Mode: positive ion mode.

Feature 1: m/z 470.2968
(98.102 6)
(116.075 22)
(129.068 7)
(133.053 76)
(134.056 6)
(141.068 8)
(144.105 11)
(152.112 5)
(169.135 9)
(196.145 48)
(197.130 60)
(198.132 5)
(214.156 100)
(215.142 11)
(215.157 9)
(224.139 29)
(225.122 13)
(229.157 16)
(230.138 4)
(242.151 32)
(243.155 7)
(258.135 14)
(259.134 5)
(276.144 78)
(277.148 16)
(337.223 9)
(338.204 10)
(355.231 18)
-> C22H40N5O6+; most likely C22H39N5O6 as [M+H]+. No structure assigned. It comes off at 190 s.
Chance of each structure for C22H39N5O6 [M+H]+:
  Gln-Leu-Leu-Pro, CC(C)CC(NC(=O)C(N)CCC(N)=O)C(=O)NC(CC(C)C)C(=O)N1CCCC1C(=O)O (0.09)
  CCC(C)C(NC(=O)C(N)CCC(N)=O)C(=O)NC(CC(C)C)C(=O)N1CCCC1C(=O)O (in silico) (0.03)
  none of these (0.88)

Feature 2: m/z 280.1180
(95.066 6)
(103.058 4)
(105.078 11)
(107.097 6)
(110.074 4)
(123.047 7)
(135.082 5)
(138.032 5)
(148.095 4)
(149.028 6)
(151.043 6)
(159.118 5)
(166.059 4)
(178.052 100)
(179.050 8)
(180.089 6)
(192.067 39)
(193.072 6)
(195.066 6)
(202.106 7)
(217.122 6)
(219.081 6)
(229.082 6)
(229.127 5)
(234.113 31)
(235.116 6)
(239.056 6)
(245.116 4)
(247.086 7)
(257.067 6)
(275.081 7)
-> C14H18NO5+; most likely C14H17NO5 as [M+H]+. No structure assigned. Class: Carboxylic acids and derivatives. It comes off at 217 s.
Chance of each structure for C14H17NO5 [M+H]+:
  CC(C)CC(C(=O)O)N1Cc2c(O)cc(O)cc2C1=O (in silico) (0.22)
  none of these (0.78)

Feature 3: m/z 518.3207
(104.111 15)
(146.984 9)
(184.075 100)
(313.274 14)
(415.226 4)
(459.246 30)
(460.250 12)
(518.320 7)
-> Ion formula C24H50NNaO7P+; adduct and structure open. Class: Glycerophospholipids. It comes off at 363 s.

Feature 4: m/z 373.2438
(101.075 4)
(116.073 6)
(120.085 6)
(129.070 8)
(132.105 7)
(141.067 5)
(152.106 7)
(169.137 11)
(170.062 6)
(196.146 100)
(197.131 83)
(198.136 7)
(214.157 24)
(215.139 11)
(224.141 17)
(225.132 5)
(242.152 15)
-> C17H33N4O5+; most likely C17H32N4O5 as [M+H]+. No structure assigned. It comes off at 171 s.
Chance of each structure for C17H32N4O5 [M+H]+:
  Gln-Leu-Leu, CC(C)CC(NC(=O)C(CC(C)C)NC(=O)C(N)CCC(N)=O)C(=O)O (0.05)
  Gln-Ile-Ile, CCC(C)C(NC(=O)C(NC(=O)C(N)CCC(N)=O)C(C)CC)C(=O)O (0.04)
  Gln-Ile-Leu, CCC(C)C(NC(=O)C(N)CCC(N)=O)C(=O)NC(CC(C)C)C(=O)O (0.03)
  none of these (0.88)

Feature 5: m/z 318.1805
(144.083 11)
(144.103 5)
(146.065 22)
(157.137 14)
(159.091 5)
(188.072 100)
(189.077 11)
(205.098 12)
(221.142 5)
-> C17H24N3O3+; most likely C17H23N3O3 as [M+H]+. No structure assigned. It comes off at 172 s.

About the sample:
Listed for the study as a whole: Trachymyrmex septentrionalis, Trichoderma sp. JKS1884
Instrument: maXis
Study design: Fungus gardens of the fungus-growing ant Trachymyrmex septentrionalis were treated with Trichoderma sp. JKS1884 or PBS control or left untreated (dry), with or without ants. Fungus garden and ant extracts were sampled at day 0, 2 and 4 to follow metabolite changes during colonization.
Extract: dichloromethane:methanol 2:1
Time: day 2
Treatment: Trichoderma sp. JKS1884
Material: fungus garden
Title: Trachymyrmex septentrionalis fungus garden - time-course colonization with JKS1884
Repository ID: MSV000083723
